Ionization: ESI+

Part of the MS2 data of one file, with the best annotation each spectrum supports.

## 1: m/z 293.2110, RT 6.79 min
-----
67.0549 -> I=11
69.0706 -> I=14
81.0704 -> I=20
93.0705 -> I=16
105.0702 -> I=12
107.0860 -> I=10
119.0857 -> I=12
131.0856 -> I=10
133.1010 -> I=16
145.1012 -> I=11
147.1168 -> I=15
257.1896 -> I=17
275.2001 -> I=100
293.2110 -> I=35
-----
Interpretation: Likely formula C18H28O3 ([M+H]+, ion C18H29O3+). Class: Fatty Acyls. Confidence 0.81.

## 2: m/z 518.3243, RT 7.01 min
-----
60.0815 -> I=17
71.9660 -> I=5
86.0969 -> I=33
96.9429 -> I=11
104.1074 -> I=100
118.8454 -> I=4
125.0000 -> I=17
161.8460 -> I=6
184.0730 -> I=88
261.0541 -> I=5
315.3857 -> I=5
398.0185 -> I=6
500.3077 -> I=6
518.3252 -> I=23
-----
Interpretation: Level 3: LPC 18:3 | C26H48NO7P | [M+H]+.

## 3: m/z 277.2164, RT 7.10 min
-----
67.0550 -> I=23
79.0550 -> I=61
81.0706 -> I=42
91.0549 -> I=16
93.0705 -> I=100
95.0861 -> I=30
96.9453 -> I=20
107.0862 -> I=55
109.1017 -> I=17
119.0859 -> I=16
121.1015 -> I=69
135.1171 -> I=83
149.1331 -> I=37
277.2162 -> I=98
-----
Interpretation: Ion formula C18H29O2+; adduct and structure open. Confidence 1.00.

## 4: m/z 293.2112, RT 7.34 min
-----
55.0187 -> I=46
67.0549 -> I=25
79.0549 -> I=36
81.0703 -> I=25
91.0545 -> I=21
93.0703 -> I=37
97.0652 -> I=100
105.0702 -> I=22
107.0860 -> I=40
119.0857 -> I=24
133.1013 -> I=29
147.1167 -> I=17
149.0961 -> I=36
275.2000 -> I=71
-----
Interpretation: Likely formula C18H28O3 ([M+H]+, ion C18H29O3+). Confidence 0.80.

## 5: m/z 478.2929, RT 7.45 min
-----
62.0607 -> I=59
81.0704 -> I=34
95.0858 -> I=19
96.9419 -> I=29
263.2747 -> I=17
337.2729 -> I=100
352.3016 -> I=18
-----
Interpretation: Level 3: LPE 18:2 | C23H44NO7P | [M+H]+.

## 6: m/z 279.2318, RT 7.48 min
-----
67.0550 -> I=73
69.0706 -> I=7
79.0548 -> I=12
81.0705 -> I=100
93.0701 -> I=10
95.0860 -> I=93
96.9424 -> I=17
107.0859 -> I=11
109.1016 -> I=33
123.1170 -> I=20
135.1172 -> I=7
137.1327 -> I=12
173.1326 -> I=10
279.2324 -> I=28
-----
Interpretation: Ion formula C18H31O2+; adduct and structure open. Class: Fatty Acyls. Confidence 1.00.

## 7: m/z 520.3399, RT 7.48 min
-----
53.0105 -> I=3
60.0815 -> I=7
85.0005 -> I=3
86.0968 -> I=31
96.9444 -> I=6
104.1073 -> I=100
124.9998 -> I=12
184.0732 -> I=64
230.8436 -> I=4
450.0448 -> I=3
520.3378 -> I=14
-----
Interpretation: lysophosphatidylcholine; LPC 18:2; C26H50NO7P; [M+H]+.

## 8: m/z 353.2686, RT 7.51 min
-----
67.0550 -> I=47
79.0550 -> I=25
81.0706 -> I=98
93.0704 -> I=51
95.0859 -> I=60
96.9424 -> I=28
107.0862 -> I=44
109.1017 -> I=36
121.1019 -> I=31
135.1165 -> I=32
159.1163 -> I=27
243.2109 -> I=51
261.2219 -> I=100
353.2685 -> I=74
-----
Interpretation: Ion formula C21H37O4+; adduct and structure open. Confidence 1.00.

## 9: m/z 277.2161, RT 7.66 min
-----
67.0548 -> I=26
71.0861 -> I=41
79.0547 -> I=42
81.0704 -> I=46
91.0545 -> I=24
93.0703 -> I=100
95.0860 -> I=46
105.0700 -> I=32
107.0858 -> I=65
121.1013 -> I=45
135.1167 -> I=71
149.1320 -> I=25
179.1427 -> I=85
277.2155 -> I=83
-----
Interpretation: Ion formula C18H29O2+; adduct and structure open. Confidence 1.00.

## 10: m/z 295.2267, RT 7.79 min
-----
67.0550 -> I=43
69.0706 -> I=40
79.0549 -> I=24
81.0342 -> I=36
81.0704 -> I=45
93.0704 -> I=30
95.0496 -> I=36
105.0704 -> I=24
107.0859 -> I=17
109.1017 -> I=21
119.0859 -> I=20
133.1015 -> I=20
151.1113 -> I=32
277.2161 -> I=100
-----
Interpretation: Ion formula C18H31O3+; adduct and structure open. Confidence 1.00.

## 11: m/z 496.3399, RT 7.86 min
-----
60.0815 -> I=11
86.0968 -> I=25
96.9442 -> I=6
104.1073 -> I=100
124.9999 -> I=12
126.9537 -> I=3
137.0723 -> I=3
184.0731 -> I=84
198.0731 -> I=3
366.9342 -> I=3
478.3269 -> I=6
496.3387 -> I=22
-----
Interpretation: Fragments are those of a lysophosphatidylcholine. Mass fits LPC 16:0, C24H50NO7P, as [M+H]+.

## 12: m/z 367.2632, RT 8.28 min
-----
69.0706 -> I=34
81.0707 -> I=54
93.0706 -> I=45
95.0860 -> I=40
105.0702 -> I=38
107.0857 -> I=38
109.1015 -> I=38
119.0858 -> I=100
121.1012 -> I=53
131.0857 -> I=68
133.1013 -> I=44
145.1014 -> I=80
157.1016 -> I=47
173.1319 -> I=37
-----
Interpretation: Ion formula C25H35O2+; adduct and structure open. Confidence 0.99.
Ranked candidates: CC(C=O)=CC=CC=C(C)C=CC=C(C)C=CC1C(C)=CC(O)CC1(C)C as [M+H]+ 19%; CC(C=O)=CC=CC=C(C)C=CC=C(C)C=CC1(O)C(C)(C)CCCC1(C)O as [M+H-H2O]+ 8%; something else 73%

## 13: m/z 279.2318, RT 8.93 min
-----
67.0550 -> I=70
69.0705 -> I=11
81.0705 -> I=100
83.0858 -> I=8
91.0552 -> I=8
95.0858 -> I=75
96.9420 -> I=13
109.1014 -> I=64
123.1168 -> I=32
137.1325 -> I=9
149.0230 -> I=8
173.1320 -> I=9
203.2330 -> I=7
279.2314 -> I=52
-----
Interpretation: Ion formula C18H31O2+; adduct and structure open. Class: Fatty Acyls. Confidence 1.00.

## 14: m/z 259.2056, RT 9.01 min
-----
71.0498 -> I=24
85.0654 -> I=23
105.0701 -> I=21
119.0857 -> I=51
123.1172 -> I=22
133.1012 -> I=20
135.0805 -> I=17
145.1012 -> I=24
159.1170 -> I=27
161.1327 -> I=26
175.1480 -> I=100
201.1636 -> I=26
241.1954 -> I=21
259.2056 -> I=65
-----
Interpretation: Ion formula C18H27O+; adduct and structure open. Class: Prenol lipids. Confidence 1.00.

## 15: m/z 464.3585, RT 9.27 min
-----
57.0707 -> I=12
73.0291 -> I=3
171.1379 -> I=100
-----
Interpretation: Best structure, with high confidence: Tetraethylene glycol di(2-ethylhexanoate), CCCCC(CC)C(=O)OCCOCCOCCOCCOC(=O)C(CC)CCCC (C24H46O7, [M+NH4]+). Class: Fatty Acyls. Confidence 0.91.
Ranked candidates for C24H46O7 [M+NH4]+: Tetraethylene glycol di(2-ethylhexanoate), CCCCC(CC)C(=O)OCCOCCOCCOCCOC(=O)C(CC)CCCC 91%; something else 9%

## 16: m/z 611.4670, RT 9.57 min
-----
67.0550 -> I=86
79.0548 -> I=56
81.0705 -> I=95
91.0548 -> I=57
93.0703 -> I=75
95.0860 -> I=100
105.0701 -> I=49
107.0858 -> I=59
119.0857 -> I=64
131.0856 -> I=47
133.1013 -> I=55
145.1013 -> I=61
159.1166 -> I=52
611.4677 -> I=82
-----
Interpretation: Ion formula C39H63O5+; adduct and structure open. Confidence 0.99.

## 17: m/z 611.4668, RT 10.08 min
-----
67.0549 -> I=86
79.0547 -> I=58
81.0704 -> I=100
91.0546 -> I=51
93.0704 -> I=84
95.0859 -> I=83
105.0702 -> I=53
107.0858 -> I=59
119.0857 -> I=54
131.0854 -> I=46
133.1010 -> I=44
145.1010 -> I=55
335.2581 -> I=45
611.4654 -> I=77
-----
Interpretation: Ion formula C39H63O5+; adduct and structure open. Confidence 0.99.

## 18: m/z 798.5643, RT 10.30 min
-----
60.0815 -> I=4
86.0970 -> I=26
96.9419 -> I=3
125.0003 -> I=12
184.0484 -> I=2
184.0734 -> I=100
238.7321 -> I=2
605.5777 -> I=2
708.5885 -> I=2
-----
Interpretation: Lipid PC 36:4;O (C44H80NO9P, [M+H]+); chains and positions are not fixed. Confidence 0.96.

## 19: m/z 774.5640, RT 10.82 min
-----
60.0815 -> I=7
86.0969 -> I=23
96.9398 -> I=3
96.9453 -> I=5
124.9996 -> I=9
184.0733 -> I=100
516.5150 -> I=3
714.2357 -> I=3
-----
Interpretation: Ion formula C42H81NO9P+; adduct and structure open. Class: Glycerophospholipids. Confidence 0.95.

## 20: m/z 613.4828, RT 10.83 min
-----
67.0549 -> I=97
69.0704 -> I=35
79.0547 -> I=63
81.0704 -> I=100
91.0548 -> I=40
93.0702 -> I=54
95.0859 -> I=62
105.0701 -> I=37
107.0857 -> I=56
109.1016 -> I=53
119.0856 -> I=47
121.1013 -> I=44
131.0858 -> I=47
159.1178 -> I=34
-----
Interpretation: Likely formula C39H64O5 ([M+H]+, ion C39H65O5+). Class: Glycerolipids. Confidence 0.93.
